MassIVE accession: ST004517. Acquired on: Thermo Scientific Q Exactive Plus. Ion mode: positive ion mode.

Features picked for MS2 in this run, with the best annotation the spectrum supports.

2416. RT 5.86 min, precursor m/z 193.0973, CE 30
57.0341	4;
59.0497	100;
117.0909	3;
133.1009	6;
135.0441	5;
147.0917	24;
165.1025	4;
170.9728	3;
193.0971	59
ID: Ion formula C10H13N2O2+; adduct and structure open. Confidence 0.95.
Assigned peaks: 59.0497 = C3H7O+; 135.0441 = C8H7O2+; 147.0917 = C9H11N2+; 193.0971 = C10H13N2O2+ (precursor)
Structure candidates for C10H12N2O2 [M+H]+, most likely first: 1-pyridin-3-ylpyrrolidine-2-carboxylic acid, O=C(O)C1CCCN1c1cccnc1: 0.07; 2-(5,6,7,8-tetrahydro-1,8-naphthyridin-2-yl)acetic acid, O=C(O)Cc1ccc2c(n1)NCCC2: 0.03; something else: 0.90

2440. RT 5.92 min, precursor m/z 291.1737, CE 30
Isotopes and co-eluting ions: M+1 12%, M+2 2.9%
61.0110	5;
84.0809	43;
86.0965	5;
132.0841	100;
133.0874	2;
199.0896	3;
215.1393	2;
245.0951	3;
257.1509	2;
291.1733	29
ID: C13H27N2O3S+; most likely C13H26N2O3S as [M+H]+. No structure assigned. Likely class: Carboxylic acids and derivatives. Confidence 0.99.
Assigned peaks: 61.0110 = C2H5S+; 84.0809 = C5H10N+; 86.0965 = C5H12N+; 132.0841 = C6H14NS+; 291.1733 = C13H27N2O3S+ (precursor)

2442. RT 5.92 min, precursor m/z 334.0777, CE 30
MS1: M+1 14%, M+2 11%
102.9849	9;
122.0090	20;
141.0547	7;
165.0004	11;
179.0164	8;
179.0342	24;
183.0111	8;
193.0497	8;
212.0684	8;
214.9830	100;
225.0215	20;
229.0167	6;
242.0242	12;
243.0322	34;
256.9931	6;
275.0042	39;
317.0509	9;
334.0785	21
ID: Ion C13H20NO5S2+; neutral C13H19NO5S2, RDBE 5; structure open.
Assigned peaks: 102.9849 = C3H3O2S+; 141.0547 = C7H9O3+; 165.0004 = C8H5O2S+; 179.0164 = C9H7O2S+; 179.0342 = C9H7O4+; 183.0111 = C8H7O3S+; 193.0497 = C10H9O4+; 214.9830 = C8H7O3S2+; 225.0215 = C10H9O4S+; 229.0167 = C9H9O5S+; 242.0242 = C10H10O5S+•; 243.0322 = C10H11O5S+; 256.9931 = C10H9O4S2+; 275.0042 = C10H11O5S2+; 317.0509 = C13H17O5S2+; 334.0785 = C13H20NO5S2+ (precursor)

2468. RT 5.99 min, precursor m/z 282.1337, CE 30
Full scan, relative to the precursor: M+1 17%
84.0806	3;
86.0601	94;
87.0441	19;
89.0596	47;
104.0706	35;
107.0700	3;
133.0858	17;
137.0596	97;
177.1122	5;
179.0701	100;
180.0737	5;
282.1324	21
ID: Ion formula C14H20NO5+; adduct and structure open. Confidence 1.00.
Assigned peaks: 86.0601 = C4H8NO+; 87.0441 = C4H7O2+; 89.0596 = C4H9O2+; 104.0706 = C4H10NO2+; 137.0596 = C8H9O2+; 177.1122 = C8H17O4+; 179.0701 = C10H11O3+; 282.1324 = C14H20NO5+ (precursor)

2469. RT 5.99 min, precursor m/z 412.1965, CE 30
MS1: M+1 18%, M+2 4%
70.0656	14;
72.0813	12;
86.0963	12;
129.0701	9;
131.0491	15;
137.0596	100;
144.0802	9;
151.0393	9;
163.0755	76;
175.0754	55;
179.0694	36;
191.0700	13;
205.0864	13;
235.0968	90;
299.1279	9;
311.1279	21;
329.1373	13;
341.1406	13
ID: C20H30NO8+; most likely C20H26O8 as [M+NH4]+. No structure assigned. Confidence 0.94.
Assigned peaks: 129.0701 = C10H9+; 131.0491 = C9H7O+; 137.0596 = C8H9O2+; 151.0393 = C8H7O3+; 163.0755 = C10H11O2+; 175.0754 = C11H11O2+; 179.0694 = C10H11O3+; 191.0700 = C11H11O3+; 205.0864 = C12H13O3+; 235.0968 = C13H15O4+; 299.1279 = C18H19O4+; 311.1279 = C19H19O4+; 329.1373 = C19H21O5+

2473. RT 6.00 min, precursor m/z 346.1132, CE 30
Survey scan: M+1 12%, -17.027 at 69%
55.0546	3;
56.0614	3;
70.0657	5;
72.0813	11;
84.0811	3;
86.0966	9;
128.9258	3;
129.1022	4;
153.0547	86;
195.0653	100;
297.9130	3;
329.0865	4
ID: Tentative composition C14H20NO9+. Confidence 0.90.
Assigned peaks: 153.0547 = C8H9O3+; 195.0653 = C10H11O4+

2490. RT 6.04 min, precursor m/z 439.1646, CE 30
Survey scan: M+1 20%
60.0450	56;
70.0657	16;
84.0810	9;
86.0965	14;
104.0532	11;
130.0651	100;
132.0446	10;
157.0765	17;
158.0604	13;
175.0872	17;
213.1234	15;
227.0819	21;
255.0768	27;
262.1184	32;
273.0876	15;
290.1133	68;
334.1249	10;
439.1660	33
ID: C19H27N4O6S+; most likely C19H26N4O6S as [M+H]+. No structure assigned. Confidence 0.91.
Assigned peaks: 60.0450 = C2H6NO+; 70.0657 = C4H8N+; 84.0810 = C5H10N+; 86.0965 = C5H12N+; 104.0532 = C4H10NS+; 130.0651 = C9H8N+; 132.0446 = C8H6NO+; 157.0765 = C10H9N2+; 158.0604 = C10H8NO+; 175.0872 = C10H11N2O+; 213.1234 = C10H17N2O3+; 227.0819 = C13H11N2O2+; 262.1184 = C13H16N3O3+; 273.0876 = C14H13N2O4+; 290.1133 = C14H16N3O4+; 439.1660 = C19H27N4O6S+ (precursor)
Structure candidates for C19H26N4O6S [M+H]+, most likely first: CSCCC(NC(=O)C(CC1(O)C=Nc2ccccc21)NC(=O)C(N)CO)C(=O)O (in silico): 0.12; something else: 0.88

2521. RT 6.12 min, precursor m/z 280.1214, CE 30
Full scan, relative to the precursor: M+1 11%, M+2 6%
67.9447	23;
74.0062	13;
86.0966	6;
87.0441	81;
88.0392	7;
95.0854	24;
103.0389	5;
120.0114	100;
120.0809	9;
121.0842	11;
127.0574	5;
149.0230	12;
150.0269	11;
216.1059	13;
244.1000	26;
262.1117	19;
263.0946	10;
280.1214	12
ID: C11H22NO5S+; most likely C11H21NO5S as [M+H]+. No structure assigned. Likely class: Carboxylic acids and derivatives. Confidence 0.94.
Assigned peaks: 74.0062 = C2H4NS+; 86.0966 = C5H12N+; 87.0441 = C4H7O2+; 88.0392 = C3H6NO2+; 95.0854 = C7H11+; 103.0389 = C4H7O3+; 120.0114 = C3H6NO2S+; 120.0809 = C8H10N+; 127.0574 = C7H11S+; 149.0230 = C8H5O3+; 216.1059 = C10H18NO2S+; 244.1000 = C11H18NO3S+; 262.1117 = C11H20NO4S+; 263.0946 = C11H19O5S+; 280.1214 = C11H22NO5S+ (precursor)

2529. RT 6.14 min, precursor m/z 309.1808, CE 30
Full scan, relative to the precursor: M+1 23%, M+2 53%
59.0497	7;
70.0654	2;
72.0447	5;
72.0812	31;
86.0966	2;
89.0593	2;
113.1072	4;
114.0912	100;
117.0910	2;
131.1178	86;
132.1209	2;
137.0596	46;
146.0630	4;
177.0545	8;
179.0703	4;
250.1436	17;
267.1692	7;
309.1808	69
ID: C16H25N2O4+; most likely C16H24N2O4 as [M+H]+. No structure assigned. Likely class: Phenols. Confidence 0.99.
Assigned peaks: 59.0497 = C3H7O+; 72.0447 = C3H6NO+; 72.0812 = C4H10N+; 113.1072 = C6H13N2+; 114.0912 = C6H12NO+; 131.1178 = C6H15N2O+; 137.0596 = C8H9O2+; 177.0545 = C10H9O3+; 179.0703 = C10H11O3+; 250.1436 = C14H20NO3+; 267.1692 = C14H23N2O3+; 309.1808 = C16H25N2O4+ (precursor)
Structure candidates for C16H24N2O4 [M+H]+, most likely first: COc1cc(CCC(=O)NCCCCNC(C)=O)ccc1O (in silico): 0.22; something else: 0.78

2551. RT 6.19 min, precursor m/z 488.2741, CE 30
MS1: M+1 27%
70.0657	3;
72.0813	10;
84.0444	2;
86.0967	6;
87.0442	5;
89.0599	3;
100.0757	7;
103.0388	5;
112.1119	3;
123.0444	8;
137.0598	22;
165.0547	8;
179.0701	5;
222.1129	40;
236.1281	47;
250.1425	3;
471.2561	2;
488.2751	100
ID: Ion formula C26H38N3O6+; adduct and structure open. Likely class: Phenols. Confidence 0.98.
Assigned peaks: 70.0657 = C4H8N+; 72.0813 = C4H10N+; 84.0444 = C4H6NO+; 86.0967 = C5H12N+; 87.0442 = C4H7O2+; 100.0757 = C5H10NO+; 103.0388 = C4H7O3+; 112.1119 = C7H14N+; 123.0444 = C7H7O2+; 137.0598 = C8H9O2+; 165.0547 = C9H9O3+; 179.0701 = C10H11O3+; 222.1129 = C12H16NO3+; 236.1281 = C13H18NO3+; 488.2751 = C26H38N3O6+ (precursor)

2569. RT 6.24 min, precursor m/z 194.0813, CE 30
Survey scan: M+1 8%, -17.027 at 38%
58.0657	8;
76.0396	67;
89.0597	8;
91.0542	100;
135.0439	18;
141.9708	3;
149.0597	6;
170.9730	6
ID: Best structure, with high confidence: Phenylacetylglycine, O=C(O)CNC(=O)Cc1ccccc1 (C10H11NO3, [M+H]+). Likely class: Carboxylic acids and derivatives. Confidence 0.92.
Assigned peaks: 58.0657 = C3H8N+; 76.0396 = C2H6NO2+; 89.0597 = C4H9O2+; 91.0542 = C7H7+ benzyl/tropylium; 135.0439 = C8H7O2+; 149.0597 = C9H9O2+
Structure candidates for C10H11NO3 [M+H]+, most likely first: Phenylacetylglycine, O=C(O)CNC(=O)Cc1ccccc1: 0.92; something else: 0.08

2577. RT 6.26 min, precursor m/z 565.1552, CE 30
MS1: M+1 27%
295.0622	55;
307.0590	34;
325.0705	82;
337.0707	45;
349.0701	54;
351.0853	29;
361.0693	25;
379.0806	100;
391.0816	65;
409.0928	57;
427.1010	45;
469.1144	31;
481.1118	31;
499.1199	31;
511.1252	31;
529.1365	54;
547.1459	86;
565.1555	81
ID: Putatively Isoschaftoside (C26H28O14, [M+H]+): O=c1cc(-c2ccc(O)cc2)oc2c(C3OC(CO)C(O)C(O)C3O)c(O)c(C3OCC(O)C(O)C3O)c(O)c12. Compound class: Phenylpropanoids and polyketides / Flavonoids.
Assigned peaks: 307.0590 = C18H11O5+; 325.0705 = C18H13O6+; 337.0707 = C19H13O6+; 351.0853 = C20H15O6+; 427.1010 = C22H19O9+; 469.1144 = C24H21O10+; 481.1118 = C25H21O10+; 511.1252 = C26H23O11+; 547.1459 = C26H27O13+; 565.1555 = C26H29O14+ (precursor)

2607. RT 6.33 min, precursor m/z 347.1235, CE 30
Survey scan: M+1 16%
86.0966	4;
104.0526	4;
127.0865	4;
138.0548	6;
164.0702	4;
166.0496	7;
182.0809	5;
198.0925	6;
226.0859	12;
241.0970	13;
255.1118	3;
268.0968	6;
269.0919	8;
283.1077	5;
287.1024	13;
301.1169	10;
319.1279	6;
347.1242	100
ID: C17H19N2O6+; most likely C17H18N2O6 as [M+H]+. No structure assigned. Confidence 0.78.
Assigned peaks: 86.0966 = C5H12N+; 127.0865 = C6H11N2O+; 138.0548 = C7H8NO2+; 164.0702 = C9H10NO2+; 166.0496 = C8H8NO3+; 182.0809 = C9H12NO3+; 226.0859 = C14H12NO2+; 241.0970 = C14H13N2O2+; 255.1118 = C15H15N2O2+; 268.0968 = C16H14NO3+; 269.0919 = C15H13N2O3+; 283.1077 = C16H15N2O3+; 287.1024 = C15H15N2O4+; 301.1169 = C16H17N2O4+; 319.1279 = C16H19N2O5+; 347.1242 = C17H19N2O6+ (precursor)

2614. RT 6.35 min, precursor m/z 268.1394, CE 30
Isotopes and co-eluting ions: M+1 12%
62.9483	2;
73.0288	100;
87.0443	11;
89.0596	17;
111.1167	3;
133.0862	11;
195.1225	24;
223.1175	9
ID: C10H22NO7+; most likely C10H18O7 as [M+NH4]+. No structure assigned. Likely class: Carboxylic acids and derivatives. Confidence 0.97.
Assigned peaks: 73.0288 = C3H5O2+; 87.0443 = C4H7O2+; 89.0596 = C4H9O2+; 195.1225 = C8H19O5+; 223.1175 = C9H19O6+
Structure candidates for C10H18O7 [M+NH4]+, most likely first: 2-[2-[2-(2-formyloxyethoxy)ethoxy]ethoxy]ethyl formate, O=COCCOCCOCCOCCOC=O: 0.44; O=CC(=O)OCCOCCOCCOCCO (in silico): 0.06; something else: 0.50

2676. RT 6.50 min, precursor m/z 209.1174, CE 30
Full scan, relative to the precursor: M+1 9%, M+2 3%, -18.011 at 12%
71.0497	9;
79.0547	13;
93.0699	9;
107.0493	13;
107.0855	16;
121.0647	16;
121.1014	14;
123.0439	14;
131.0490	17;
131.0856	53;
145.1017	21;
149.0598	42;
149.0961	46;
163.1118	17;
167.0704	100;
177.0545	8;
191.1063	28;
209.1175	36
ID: Ion formula C12H17O3+; adduct and structure open. Confidence 1.00.
Assigned peaks: 71.0497 = C4H7O+; 79.0547 = C6H7+; 93.0699 = C7H9+; 107.0493 = C7H7O+; 107.0855 = C8H11+; 121.0647 = C8H9O+; 121.1014 = C9H13+; 123.0439 = C7H7O2+; 131.0490 = C9H7O+; 131.0856 = C10H11+; 145.1017 = C11H13+; 149.0598 = C9H9O2+; 149.0961 = C10H13O+; 163.1118 = C11H15O+; 167.0704 = C9H11O3+; 191.1063 = C12H15O2+; 209.1175 = C12H17O3+ (precursor)

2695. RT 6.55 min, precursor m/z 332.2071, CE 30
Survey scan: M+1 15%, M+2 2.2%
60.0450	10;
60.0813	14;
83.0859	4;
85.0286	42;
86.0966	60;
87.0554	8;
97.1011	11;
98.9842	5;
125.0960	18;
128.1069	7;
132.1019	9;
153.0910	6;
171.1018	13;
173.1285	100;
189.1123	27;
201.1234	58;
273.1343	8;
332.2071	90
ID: [M+H]+ of CAR 9:1;O2, C16H29NO6 (rule-based lipid annotation).
Assigned peaks: 60.0450 = C2H6NO+; 60.0813 = C3H10N+; 85.0286 = C4H5O2+; 86.0966 = C5H12N+; 97.1011 = C7H13+; 125.0960 = C8H13O+; 128.1069 = C7H14NO+; 132.1019 = C6H14NO2+; 153.0910 = C9H13O2+; 171.1018 = C9H15O3+; 189.1123 = C9H17O4+; 273.1343 = C13H21O6+; 332.2071 = C16H30NO6+ (precursor)

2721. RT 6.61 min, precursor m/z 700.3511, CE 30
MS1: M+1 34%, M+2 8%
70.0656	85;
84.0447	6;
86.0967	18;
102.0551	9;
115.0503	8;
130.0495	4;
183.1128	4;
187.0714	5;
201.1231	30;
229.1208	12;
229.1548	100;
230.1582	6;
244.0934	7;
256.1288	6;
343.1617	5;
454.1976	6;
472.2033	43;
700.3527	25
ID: C30H50N7O12+; most likely C30H49N7O12 as [M+H]+. No structure assigned. Likely class: Polypeptides. Confidence 0.96.
Assigned peaks: 70.0656 = C4H8N+; 84.0447 = C4H6NO+; 86.0967 = C5H12N+; 102.0551 = C4H8NO2+; 115.0503 = C4H7N2O2+; 130.0495 = C5H8NO3+; 183.1128 = C9H15N2O2+; 187.0714 = C7H11N2O4+; 201.1231 = C9H17N2O3+; 229.1208 = C13H15N3O+•; 229.1548 = C11H21N2O3+; 256.1288 = C11H18N3O4+; 343.1617 = C14H23N4O6+; 472.2033 = C19H30N5O9+; 700.3527 = C30H50N7O12+ (precursor)

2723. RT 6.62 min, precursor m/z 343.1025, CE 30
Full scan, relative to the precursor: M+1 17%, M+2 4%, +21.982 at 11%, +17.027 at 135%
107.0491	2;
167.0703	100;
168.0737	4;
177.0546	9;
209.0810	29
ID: C15H19O9+; most likely C15H18O9 as [M+H]+. No structure assigned. Confidence 0.97.
Assigned peaks: 167.0703 = C9H11O3+; 177.0546 = C10H9O3+; 209.0810 = C11H13O4+
Structure candidates for C15H18O9 [M+H]+, most likely first: COc1cc(CCC(=O)OC(CC(=O)O)C(=O)O)cc(OC)c1O (in silico): 0.20; something else: 0.80

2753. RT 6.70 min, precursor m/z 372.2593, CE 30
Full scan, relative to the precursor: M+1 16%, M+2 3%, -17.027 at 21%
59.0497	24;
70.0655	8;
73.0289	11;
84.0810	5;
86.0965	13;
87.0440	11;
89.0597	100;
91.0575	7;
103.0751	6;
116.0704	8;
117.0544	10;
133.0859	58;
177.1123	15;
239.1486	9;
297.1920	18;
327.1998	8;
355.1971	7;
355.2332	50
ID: C16H38NO8+; most likely C16H34O8 as [M+NH4]+. No structure assigned. Likely class: Organooxygen compounds. Confidence 0.94.
Assigned peaks: 59.0497 = C3H7O+; 73.0289 = C3H5O2+; 87.0440 = C4H7O2+; 89.0597 = C4H9O2+; 103.0751 = C5H11O2+; 117.0544 = C5H9O3+; 177.1123 = C8H17O4+; 239.1486 = C10H23O6+; 297.1920 = C13H29O7+; 327.1998 = C14H31O8+; 355.2332 = C16H35O8+
Structure candidates for C16H34O8 [M+NH4]+, most likely first: COCCOCCOCCOCCOCCOCCOCCOC: 0.08; CC(O)COC(C)COCCOCCOCCOCCOCCO (in silico): 0.06; OCCCOCCOCCOCCOCCOCCOCCCO: 0.04; something else: 0.82

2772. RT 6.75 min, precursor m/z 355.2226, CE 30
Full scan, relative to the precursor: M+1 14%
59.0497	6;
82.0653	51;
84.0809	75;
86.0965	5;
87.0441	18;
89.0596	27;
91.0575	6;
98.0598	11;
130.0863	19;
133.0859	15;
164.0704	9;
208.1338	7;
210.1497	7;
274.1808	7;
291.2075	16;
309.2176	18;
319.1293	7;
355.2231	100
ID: Ion formula C18H31N2O5+; adduct and structure open. Confidence 0.93.
Assigned peaks: 59.0497 = C3H7O+; 82.0653 = C5H8N+; 84.0809 = C5H10N+; 86.0965 = C5H12N+; 87.0441 = C4H7O2+; 98.0598 = C5H8NO+; 130.0863 = C6H12NO2+; 164.0704 = C9H10NO2+; 208.1338 = C12H18NO2+; 210.1497 = C12H20NO2+; 274.1808 = C17H24NO2+; 291.2075 = C17H27N2O2+; 309.2176 = C17H29N2O3+; 355.2231 = C18H31N2O5+ (precursor)

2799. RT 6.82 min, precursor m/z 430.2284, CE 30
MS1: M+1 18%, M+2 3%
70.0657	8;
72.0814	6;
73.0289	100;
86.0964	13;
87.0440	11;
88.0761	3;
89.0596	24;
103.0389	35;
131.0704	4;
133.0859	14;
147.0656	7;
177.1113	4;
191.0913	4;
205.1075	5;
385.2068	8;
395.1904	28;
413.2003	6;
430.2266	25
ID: Tentative composition C17H36NO11+. Likely class: Carboxylic acids and derivatives. Confidence 0.73.
Assigned peaks: 73.0289 = C3H5O2+; 87.0440 = C4H7O2+; 89.0596 = C4H9O2+; 103.0389 = C4H7O3+; 147.0656 = C6H11O4+; 205.1075 = C9H17O5+; 385.2068 = C16H33O10+; 395.1904 = C17H31O10+; 413.2003 = C17H33O11+; 430.2266 = C17H36NO11+ (precursor)

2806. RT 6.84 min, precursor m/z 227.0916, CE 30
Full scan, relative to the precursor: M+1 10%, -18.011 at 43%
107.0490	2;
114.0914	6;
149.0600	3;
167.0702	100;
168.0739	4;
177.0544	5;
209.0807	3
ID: C11H15O5+; most likely C11H14O5 as [M+H]+. No structure assigned. Confidence 0.89.
Assigned peaks: 167.0702 = C9H11O3+; 177.0544 = C10H9O3+

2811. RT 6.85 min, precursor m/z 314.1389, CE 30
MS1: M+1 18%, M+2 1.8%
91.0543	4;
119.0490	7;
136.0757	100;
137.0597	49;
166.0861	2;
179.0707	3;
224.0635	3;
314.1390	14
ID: Ion formula C18H20NO4+; adduct and structure open. Confidence 1.00.
Assigned peaks: 91.0543 = C7H7+; 119.0490 = C8H7O+; 136.0757 = C8H10NO+; 137.0597 = C8H9O2+; 314.1390 = C18H20NO4+ (precursor)

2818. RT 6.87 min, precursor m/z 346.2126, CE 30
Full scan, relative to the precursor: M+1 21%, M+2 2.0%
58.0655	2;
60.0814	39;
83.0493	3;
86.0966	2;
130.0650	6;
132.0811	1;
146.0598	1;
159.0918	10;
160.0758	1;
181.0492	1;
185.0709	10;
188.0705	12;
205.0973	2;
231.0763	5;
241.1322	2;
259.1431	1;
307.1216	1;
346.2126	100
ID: C19H28N3O3+; most likely C19H28N3O3 as [M]+. No structure assigned. Likely class: Carboxylic acids and derivatives. Confidence 0.92.
Assigned peaks: 58.0655 = C3H8N+; 60.0814 = C3H10N+; 83.0493 = C5H7O+; 86.0966 = C5H12N+; 130.0650 = C9H8N+; 159.0918 = C10H11N2+; 185.0709 = C11H9N2O+; 188.0705 = C11H10NO2+; 205.0973 = C11H13N2O2+; 231.0763 = C12H11N2O3+; 346.2126 = C19H28N3O3+ (precursor)
Structure candidates for C19H28N3O3 [M]+, most likely first: CC(C)C(C(=O)NC(Cc1c[nH]c2ccccc12)C(=O)O)[N+](C)(C)C (in silico): 0.15; something else: 0.85

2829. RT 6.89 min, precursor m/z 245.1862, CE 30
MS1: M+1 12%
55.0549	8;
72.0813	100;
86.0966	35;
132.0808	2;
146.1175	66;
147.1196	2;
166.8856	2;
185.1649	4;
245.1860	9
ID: C12H25N2O3+; most likely C12H24N2O3 as [M+H]+. No structure assigned. Confidence 0.99.
Assigned peaks: 55.0549 = C4H7+; 72.0813 = C4H10N+; 86.0966 = C5H12N+; 146.1175 = C7H16NO2+; 185.1649 = C10H21N2O+; 245.1860 = C12H25N2O3+ (precursor)

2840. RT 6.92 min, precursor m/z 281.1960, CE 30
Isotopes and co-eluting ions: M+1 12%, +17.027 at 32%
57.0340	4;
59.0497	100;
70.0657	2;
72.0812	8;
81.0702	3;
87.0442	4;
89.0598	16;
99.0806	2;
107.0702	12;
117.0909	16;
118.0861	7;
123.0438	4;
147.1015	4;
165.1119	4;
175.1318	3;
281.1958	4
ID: C13H29O6+; most likely C13H28O6 as [M+H]+. No structure assigned. Confidence 0.97.
Assigned peaks: 57.0340 = C3H5O+; 59.0497 = C3H7O+; 89.0598 = C4H9O2+; 107.0702 = C4H11O3+; 117.0909 = C6H13O2+; 281.1958 = C13H29O6+ (precursor)
Structure candidates for C13H28O6 [M+H]+, most likely first: COCC(O)COC(C)COC(C)COC(C)CO: 0.35; something else: 0.65

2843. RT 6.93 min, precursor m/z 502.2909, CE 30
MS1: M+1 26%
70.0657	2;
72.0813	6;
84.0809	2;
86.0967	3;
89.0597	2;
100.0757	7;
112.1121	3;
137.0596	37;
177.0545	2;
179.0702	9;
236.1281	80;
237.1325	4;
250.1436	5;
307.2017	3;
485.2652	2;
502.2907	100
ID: C27H40N3O6+; most likely C27H39N3O6 as [M+H]+. No structure assigned. Likely class: Phenols. Confidence 0.99.
Assigned peaks: 72.0813 = C4H10N+; 100.0757 = C5H10NO+; 137.0596 = C8H9O2+; 179.0702 = C10H11O3+; 236.1281 = C13H18NO3+; 250.1436 = C14H20NO3+; 502.2907 = C27H40N3O6+ (precursor)
Structure candidates for C27H39N3O6 [M+H]+, most likely first: COc1cc(CCC(=O)NCCCCNCCCNC(=O)CCc2ccc(O)c(OC)c2)ccc1O (in silico): 0.16; COc1ccc(CCC(=O)NCCCCNCCCNC(=O)CCc2ccc(OC)c(O)c2)cc1O (in silico): 0.03; something else: 0.81

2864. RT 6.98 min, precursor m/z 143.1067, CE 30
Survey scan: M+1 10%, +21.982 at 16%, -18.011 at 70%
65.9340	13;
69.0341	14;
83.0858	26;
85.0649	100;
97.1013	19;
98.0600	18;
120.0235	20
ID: Ion formula C8H15O2+; adduct and structure open. Confidence 1.00.
Assigned peaks: 69.0341 = C4H5O+; 83.0858 = C6H11+; 85.0649 = C5H9O+; 97.1013 = C7H13+
Structure candidates for C8H14O2 [M+H]+, most likely first: 6-Methylheptan-2,4-dione, CC(=O)CC(=O)CC(C)C: 0.11; something else: 0.89

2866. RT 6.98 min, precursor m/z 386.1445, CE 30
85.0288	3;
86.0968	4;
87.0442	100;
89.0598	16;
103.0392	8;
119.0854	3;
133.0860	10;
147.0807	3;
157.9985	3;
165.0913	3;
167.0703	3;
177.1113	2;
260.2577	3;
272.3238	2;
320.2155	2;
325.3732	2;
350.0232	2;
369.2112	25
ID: Ion formula C17H24NO9+; adduct and structure open. Another ion of the same compound would help confirm this. Confidence 0.98.
Assigned peaks: 87.0442 = C4H7O2+; 89.0598 = C4H9O2+; 103.0392 = C4H7O3+
